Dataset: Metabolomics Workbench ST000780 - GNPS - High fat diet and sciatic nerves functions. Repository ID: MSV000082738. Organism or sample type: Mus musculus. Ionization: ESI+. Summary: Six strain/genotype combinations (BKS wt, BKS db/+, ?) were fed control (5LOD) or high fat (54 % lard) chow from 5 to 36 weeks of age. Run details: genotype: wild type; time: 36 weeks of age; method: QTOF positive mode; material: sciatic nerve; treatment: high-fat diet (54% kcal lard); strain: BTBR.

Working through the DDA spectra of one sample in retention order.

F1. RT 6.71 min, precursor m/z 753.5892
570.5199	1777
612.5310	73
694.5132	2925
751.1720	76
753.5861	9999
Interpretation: [M+Na]+ of SM 36:1;O2, C41H83N2O6P.
Fragment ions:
- m/z 694.5132 C38H74NNaO6P+ (C3H9N lost)
- m/z 753.5861 precursor

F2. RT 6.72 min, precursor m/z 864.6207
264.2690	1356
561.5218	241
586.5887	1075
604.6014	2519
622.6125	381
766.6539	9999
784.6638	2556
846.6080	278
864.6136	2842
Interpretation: Likely formula C46H89NO11S ([M+H]+, ion C46H90NO11S+). Class: Sphingolipids.
Fragment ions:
- m/z 264.2690 C18H34N+
- m/z 586.5887 C40H76NO+
- m/z 604.6014 C40H78NO2+
- m/z 766.6539 C46H88NO7+ (H2O4S lost)
- m/z 784.6638 C46H90NO8+ (SO3 lost)
- m/z 864.6136 precursor

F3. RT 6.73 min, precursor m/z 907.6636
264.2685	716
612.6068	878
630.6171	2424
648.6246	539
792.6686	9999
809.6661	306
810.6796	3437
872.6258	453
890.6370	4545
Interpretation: Likely formula C48H91NO11S ([M+NH4]+, ion C48H95N2O11S+). Class: Sphingolipids.
Fragment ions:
- m/z 264.2685 C18H34N+
- m/z 612.6068 C42H78NO+
- m/z 630.6171 C42H80NO2+
- m/z 810.6796 C48H92NO8+ (H3NO3S lost)
- m/z 872.6258 C48H90NO10S+ (H2O + NH3 lost)
- m/z 890.6370 C48H92NO11S+ (NH3 lost)

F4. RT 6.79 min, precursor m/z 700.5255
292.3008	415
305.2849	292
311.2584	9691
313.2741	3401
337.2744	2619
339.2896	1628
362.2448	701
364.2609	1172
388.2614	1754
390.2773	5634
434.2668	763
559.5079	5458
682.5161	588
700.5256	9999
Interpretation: Likely formula C39H74NO7P ([M+H]+, ion C39H75NO7P+). Class: Glycerophospholipids.
Fragment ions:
- m/z 292.3008 C20H38N+
- m/z 311.2584 C19H35O3+
- m/z 313.2741 C19H37O3+
- m/z 337.2744 C21H37O3+
- m/z 339.2896 C21H39O3+
- m/z 362.2448 C18H37NO4P+
- m/z 364.2609 C18H39NO4P+
- m/z 388.2614 C20H39NO4P+
- m/z 390.2773 C20H41NO4P+
- m/z 434.2668 C21H41NO6P+
- m/z 559.5079 C37H67O3+ (C2H8NO4P lost)
- m/z 682.5161 C39H73NO6P+ (H2O lost)
- m/z 700.5256 precursor

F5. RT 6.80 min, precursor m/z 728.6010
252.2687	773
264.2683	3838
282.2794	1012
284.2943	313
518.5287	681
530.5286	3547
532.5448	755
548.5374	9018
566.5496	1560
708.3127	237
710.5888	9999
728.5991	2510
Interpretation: Lipid: HexCer 18:1;O2/18:0 (C42H81NO8, [M+H]+). Double-bond positions are not determined.
Fragment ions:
- m/z 252.2687 C17H34N+
- m/z 264.2683 C18H34N+
- m/z 282.2794 C18H36NO+
- m/z 518.5287 C35H68NO+
- m/z 530.5286 C36H68NO+ (C6H14O7 lost)
- m/z 532.5448 C36H70NO+ (C6H12O7 lost)
- m/z 548.5374 C36H70NO2+ (C6H12O6 lost)
- m/z 566.5496 C36H72NO3+ (C6H10O5 lost)
- m/z 710.5888 C42H80NO7+ (H2O lost)
- m/z 728.5991 precursor

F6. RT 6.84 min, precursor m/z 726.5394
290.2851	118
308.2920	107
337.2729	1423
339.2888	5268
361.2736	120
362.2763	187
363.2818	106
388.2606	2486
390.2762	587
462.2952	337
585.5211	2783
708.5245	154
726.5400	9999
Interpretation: Likely formula C41H76NO7P ([M+H]+, ion C41H77NO7P+). Class: Glycerophospholipids.
Fragment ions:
- m/z 337.2729 C21H37O3+
- m/z 339.2888 C21H39O3+
- m/z 388.2606 C20H39NO4P+
- m/z 390.2762 C20H41NO4P+
- m/z 462.2952 C23H45NO6P+
- m/z 585.5211 C39H69O3+ (C2H8NO4P lost)
- m/z 726.5400 precursor

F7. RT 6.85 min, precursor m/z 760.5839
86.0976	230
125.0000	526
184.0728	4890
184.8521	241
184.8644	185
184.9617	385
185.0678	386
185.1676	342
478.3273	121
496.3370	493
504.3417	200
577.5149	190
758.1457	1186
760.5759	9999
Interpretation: phosphatidylcholine; PC 34:1; C42H82NO8P; [M+H]+.
Fragment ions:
- m/z 86.0976 C5H12N+
- m/z 125.0000 C2H6O4P+
- m/z 184.0728 C5H15NO4P+
- m/z 496.3370 C24H51NO7P+
- m/z 504.3417 C26H51NO6P+

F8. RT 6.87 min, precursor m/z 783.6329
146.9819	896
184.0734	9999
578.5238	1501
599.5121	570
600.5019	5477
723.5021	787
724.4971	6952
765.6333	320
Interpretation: Likely formula C45H87N2O6P ([M+H]+, ion C45H88N2O6P+). Class: Sphingolipids.
Fragment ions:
- m/z 184.0734 C5H15NO4P+
- m/z 578.5238 C33H73NO4P+

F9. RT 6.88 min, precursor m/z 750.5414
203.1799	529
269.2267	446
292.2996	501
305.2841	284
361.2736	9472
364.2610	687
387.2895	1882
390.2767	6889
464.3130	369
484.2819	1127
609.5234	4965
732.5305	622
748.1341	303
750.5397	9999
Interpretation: Likely formula C43H76NO7P ([M+H]+, ion C43H77NO7P+). Class: Glycerophospholipids.
Fragment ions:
- m/z 203.1799 C15H23+
- m/z 269.2267 C20H29+
- m/z 292.2996 C20H38N+
- m/z 361.2736 C23H37O3+
- m/z 364.2610 C18H39NO4P+
- m/z 387.2895 C25H39O3+
- m/z 484.2819 C25H43NO6P+
- m/z 732.5305 C43H75NO6P+ (H2O lost)
- m/z 750.5397 precursor

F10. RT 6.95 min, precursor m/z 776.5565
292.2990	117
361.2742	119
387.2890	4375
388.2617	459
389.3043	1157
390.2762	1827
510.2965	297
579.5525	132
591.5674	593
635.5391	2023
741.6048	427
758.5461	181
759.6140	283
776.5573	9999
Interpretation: Likely formula C45H78NO7P ([M+H]+, ion C45H79NO7P+). Class: Glycerophospholipids.
Fragment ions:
- m/z 387.2890 C25H39O3+
- m/z 389.3043 C25H41O3+
- m/z 390.2762 C20H41NO4P+
- m/z 510.2965 C27H45NO6P+
- m/z 758.5461 C45H77NO6P+ (H2O lost)
- m/z 776.5573 precursor

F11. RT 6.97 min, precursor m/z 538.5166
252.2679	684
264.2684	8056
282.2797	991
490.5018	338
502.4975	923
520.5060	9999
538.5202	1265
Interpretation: Fragments are those of a ceramide. Mass fits Cer 18:1;O2/16:0, C34H67NO3, as [M+H]+.
Fragment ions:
- m/z 252.2679 C17H34N+
- m/z 264.2684 C18H34N+
- m/z 282.2797 C18H36NO+
- m/z 502.4975 C34H64NO+ (2 H2O lost)
- m/z 520.5060 C34H66NO2+ (H2O lost)
- m/z 538.5202 precursor

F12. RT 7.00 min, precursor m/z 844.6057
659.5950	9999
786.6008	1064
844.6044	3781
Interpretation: Level 3: PS 40:2 | C46H86NO10P | [M+H]+.
Fragment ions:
- m/z 659.5950 C43H79O4+ (C3H8NO6P lost)
- m/z 786.6008 C44H85NO8P+ (C2H2O2 lost)
- m/z 844.6044 precursor

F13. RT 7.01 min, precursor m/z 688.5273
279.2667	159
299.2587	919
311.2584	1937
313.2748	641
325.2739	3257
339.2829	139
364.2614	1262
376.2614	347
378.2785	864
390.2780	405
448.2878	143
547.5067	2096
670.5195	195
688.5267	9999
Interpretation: Likely formula C38H74NO7P ([M+H]+, ion C38H75NO7P+). Class: Glycerophospholipids.
Fragment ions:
- m/z 279.2667 C19H35O+
- m/z 299.2587 C18H35O3+
- m/z 311.2584 C19H35O3+
- m/z 313.2748 C19H37O3+
- m/z 325.2739 C20H37O3+
- m/z 390.2780 C20H41NO4P+
- m/z 547.5067 C36H67O3+ (C2H8NO4P lost)
- m/z 670.5195 C38H73NO6P+ (H2O lost)
- m/z 688.5267 precursor

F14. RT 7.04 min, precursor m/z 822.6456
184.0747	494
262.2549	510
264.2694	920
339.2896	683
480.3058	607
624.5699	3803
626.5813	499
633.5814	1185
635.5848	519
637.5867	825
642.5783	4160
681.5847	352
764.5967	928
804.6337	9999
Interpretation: [M+H]+ of HexCer 42:4;O3, C48H87NO9.
Fragment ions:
- m/z 184.0747 C12H10NO+
- m/z 262.2549 C18H32N+
- m/z 264.2694 C18H34N+
- m/z 339.2896 C21H39O3+
- m/z 624.5699 C42H74NO2+ (C6H14O7 lost)
- m/z 633.5814 C41H77O4+ (C7H11NO5 lost)
- m/z 804.6337 C48H86NO8+ (H2O lost)

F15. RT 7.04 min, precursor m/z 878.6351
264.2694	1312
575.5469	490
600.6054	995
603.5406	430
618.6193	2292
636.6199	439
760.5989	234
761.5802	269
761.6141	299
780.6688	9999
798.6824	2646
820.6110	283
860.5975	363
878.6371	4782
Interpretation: Likely formula C47H91NO11S ([M+H]+, ion C47H92NO11S+). Class: Sphingolipids.
Fragment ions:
- m/z 264.2694 C18H34N+
- m/z 600.6054 C41H78NO+
- m/z 603.5406 C36H75O4S+
- m/z 618.6193 C41H80NO2+
- m/z 780.6688 C47H90NO7+ (H2O4S lost)
- m/z 798.6824 C47H92NO8+ (SO3 lost)
- m/z 878.6371 precursor

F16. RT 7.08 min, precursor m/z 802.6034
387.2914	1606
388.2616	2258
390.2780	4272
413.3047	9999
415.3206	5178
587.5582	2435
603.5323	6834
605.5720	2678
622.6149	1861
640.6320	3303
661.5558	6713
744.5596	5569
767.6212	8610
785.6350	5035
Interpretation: Unknown.

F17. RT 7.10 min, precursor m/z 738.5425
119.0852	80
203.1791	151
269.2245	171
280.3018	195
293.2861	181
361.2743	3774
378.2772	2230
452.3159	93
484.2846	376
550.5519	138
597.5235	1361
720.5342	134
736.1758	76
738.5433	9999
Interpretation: Likely formula C42H76NO7P ([M+H]+, ion C42H77NO7P+). Class: Glycerophospholipids.
Fragment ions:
- m/z 280.3018 C19H38N+
- m/z 293.2861 C20H37O+
- m/z 361.2743 C23H37O3+
- m/z 484.2846 C25H43NO6P+
- m/z 597.5235 C40H69O3+ (C2H8NO4P lost)
- m/z 738.5433 precursor

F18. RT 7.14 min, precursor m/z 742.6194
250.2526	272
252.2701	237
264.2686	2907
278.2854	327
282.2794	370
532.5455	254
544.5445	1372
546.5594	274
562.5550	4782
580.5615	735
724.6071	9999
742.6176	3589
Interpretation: [M+H]+ of HexCer 37:1;O2, C43H83NO8.
Fragment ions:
- m/z 264.2686 C18H34N+
- m/z 544.5445 C37H70NO+ (C6H14O7 lost)
- m/z 562.5550 C37H72NO2+ (C6H12O6 lost)
- m/z 724.6071 C43H82NO7+ (H2O lost)
- m/z 742.6176 precursor

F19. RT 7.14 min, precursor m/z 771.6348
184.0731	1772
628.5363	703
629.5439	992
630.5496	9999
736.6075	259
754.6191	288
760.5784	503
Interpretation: No confident match or formula.

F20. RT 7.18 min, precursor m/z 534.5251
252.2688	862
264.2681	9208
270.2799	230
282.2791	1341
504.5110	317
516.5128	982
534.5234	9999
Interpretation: The ion is C35H68NO2+. Class: Sphingolipids.
Fragment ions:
- m/z 252.2688 C17H34N+
- m/z 264.2681 C18H34N+
- m/z 282.2791 C18H36NO+
- m/z 516.5128 C35H66NO+ (H2O lost)
- m/z 534.5234 precursor

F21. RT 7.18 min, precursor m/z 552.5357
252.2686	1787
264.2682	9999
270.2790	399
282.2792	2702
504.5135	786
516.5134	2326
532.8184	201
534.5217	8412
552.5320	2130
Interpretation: Head-group and chain ions give ceramide: Cer 18:1;O2/17:0, C35H69NO3, [M+H]+.
Fragment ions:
- m/z 252.2686 C17H34N+
- m/z 264.2682 C18H34N+
- m/z 282.2792 C18H36NO+
- m/z 504.5135 C34H66NO+ (CH4O2 lost)
- m/z 516.5134 C35H66NO+ (2 H2O lost)
- m/z 534.5217 C35H68NO2+ (H2O lost)
- m/z 552.5320 precursor

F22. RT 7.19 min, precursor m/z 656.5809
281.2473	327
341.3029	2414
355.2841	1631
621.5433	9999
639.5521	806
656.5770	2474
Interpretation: Best ion formula, uncertain: C39H78NO6+.
Fragment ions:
- m/z 341.3029 C21H41O3+
- m/z 355.2841 C21H39O4+
- m/z 621.5433 C39H73O5+ (H2O + NH3 lost)
- m/z 639.5521 C39H75O6+ (NH3 lost)
- m/z 656.5770 precursor

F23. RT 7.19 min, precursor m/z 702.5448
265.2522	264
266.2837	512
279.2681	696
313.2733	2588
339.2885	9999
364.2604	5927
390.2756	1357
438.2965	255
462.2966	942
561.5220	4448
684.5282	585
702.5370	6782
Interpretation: Level 3: C39H76NO7P | [M+H]+ | PE O-34:2 or isomer. Sum composition; the individual chains are not resolved. Belongs to ether phosphatidylethanolamine.
Fragment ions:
- m/z 265.2522 C18H33O+
- m/z 266.2837 C18H36N+
- m/z 279.2681 C19H35O+
- m/z 313.2733 C19H37O3+
- m/z 339.2885 C21H39O3+
- m/z 364.2604 C18H39NO4P+
- m/z 462.2966 C23H45NO6P+
- m/z 561.5220 C37H69O3+ (C2H8NO4P lost)
- m/z 702.5370 precursor

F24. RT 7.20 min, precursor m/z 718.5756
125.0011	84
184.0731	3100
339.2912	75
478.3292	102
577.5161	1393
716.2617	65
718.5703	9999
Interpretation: Lipid: PC O-32:1 (C40H80NO7P, [M+H]+). Sum composition; the individual chains are not resolved.
Fragment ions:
- m/z 184.0731 C5H15NO4P+
- m/z 577.5161 C37H69O4+ (C3H12NO3P lost)
- m/z 718.5703 precursor

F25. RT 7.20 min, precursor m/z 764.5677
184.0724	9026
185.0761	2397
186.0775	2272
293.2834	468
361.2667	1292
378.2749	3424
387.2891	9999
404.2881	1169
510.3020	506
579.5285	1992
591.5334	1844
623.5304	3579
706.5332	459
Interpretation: No confident match or formula.

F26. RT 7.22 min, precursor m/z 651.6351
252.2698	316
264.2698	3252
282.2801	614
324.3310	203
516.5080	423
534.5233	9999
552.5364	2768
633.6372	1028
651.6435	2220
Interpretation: [M+NH4]+ of Cer 41:2;O2, C41H79NO3.
Fragment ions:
- m/z 264.2698 C18H34N+
- m/z 282.2801 C18H36NO+
- m/z 534.5233 C35H68NO2+ (C6H15NO lost)
- m/z 552.5364 C35H70NO3+ (C6H13N lost)
- m/z 651.6435 precursor

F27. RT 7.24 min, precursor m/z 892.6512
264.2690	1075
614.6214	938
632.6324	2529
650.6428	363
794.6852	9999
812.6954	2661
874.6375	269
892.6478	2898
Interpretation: Likely formula C48H93NO11S ([M+H]+, ion C48H94NO11S+). Class: Sphingolipids.
Fragment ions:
- m/z 264.2690 C18H34N+
- m/z 614.6214 C42H80NO+
- m/z 632.6324 C42H82NO2+
- m/z 794.6852 C48H92NO7+ (H2O4S lost)
- m/z 812.6954 C48H94NO8+ (SO3 lost)
- m/z 892.6478 precursor

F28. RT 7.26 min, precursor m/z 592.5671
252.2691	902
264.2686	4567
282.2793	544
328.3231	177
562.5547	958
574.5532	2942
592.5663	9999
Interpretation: ceramide; Cer 18:1;O2/20:1; C38H73NO3; [M+H]+.
Fragment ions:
- m/z 252.2691 C17H34N+
- m/z 264.2686 C18H34N+
- m/z 282.2793 C18H36NO+
- m/z 562.5547 C37H72NO2+ (CH2O lost)
- m/z 574.5532 C38H72NO2+ (H2O lost)
- m/z 592.5663 precursor

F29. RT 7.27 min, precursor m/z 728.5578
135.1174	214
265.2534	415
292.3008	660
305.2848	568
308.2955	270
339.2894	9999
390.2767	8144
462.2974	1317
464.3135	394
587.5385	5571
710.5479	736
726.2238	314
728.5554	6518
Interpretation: Likely formula C41H78NO7P ([M+H]+, ion C41H79NO7P+). Class: Glycerophospholipids.
Fragment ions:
- m/z 265.2534 C18H33O+
- m/z 292.3008 C20H38N+
- m/z 305.2848 C21H37O+
- m/z 339.2894 C21H39O3+
- m/z 462.2974 C23H45NO6P+
- m/z 587.5385 C39H71O3+ (C2H8NO4P lost)
- m/z 710.5479 C41H77NO6P+ (H2O lost)
- m/z 728.5554 precursor

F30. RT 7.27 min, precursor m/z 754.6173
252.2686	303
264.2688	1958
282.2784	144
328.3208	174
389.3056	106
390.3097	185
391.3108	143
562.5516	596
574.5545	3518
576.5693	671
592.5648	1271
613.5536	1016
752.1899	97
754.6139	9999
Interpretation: [M+H]+ of HexCer 18:1;O2/20:1, C44H83NO8 (rule-based lipid annotation). Double-bond positions are not determined.
Fragment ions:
- m/z 252.2686 C17H34N+
- m/z 264.2688 C18H34N+
- m/z 282.2784 C18H36NO+
- m/z 328.3208 C20H42NO2+
- m/z 562.5516 C41H70+•
- m/z 574.5545 C38H72NO2+ (C6H12O6 lost)
- m/z 576.5693 C38H74NO2+ (C6H10O6 lost)
- m/z 592.5648 C38H74NO3+ (C6H10O5 lost)
- m/z 613.5536 C41H73O3+ (C3H11NO5 lost)
- m/z 754.6139 precursor

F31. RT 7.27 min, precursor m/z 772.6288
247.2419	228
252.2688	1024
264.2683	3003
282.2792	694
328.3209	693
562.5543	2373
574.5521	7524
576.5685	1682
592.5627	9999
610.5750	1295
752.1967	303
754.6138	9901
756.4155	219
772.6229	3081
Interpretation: [M+H]+ of HexCer 38:1;O3, C44H85NO9.
Fragment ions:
- m/z 252.2688 C17H34N+
- m/z 264.2683 C18H34N+
- m/z 282.2792 C18H36NO+
- m/z 328.3209 C20H42NO2+
- m/z 562.5543 C37H72NO2+
- m/z 576.5685 C38H74NO2+ (C6H12O7 lost)
- m/z 592.5627 C38H74NO3+ (C6H12O6 lost)
- m/z 610.5750 C38H76NO4+ (C6H10O5 lost)
- m/z 772.6229 precursor

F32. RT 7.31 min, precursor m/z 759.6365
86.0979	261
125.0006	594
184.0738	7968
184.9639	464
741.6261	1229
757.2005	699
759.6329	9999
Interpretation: Fragments are those of a sphingomyelin. Mass fits SM 38:1;O2, C43H87N2O6P, as [M+H]+. Only the total of carbons and double bonds is known.
Fragment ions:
- m/z 125.0006 C2H6O4P+
- m/z 184.0738 C5H15NO4P+
- m/z 741.6261 C43H86N2O5P+ (H2O lost)
- m/z 759.6329 precursor

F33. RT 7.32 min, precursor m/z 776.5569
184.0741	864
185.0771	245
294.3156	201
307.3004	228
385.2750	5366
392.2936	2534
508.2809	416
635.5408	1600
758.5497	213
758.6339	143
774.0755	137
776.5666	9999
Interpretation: Formula only (level 4): ion C45H79NO7P+; adduct uncertain.
Fragment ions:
- m/z 184.0741 C5H15NO4P+
- m/z 307.3004 C21H39O+
- m/z 385.2750 C25H37O3+
- m/z 508.2809 C27H43NO6P+
- m/z 635.5408 C43H71O3+ (C2H8NO4P lost)
- m/z 776.5666 precursor
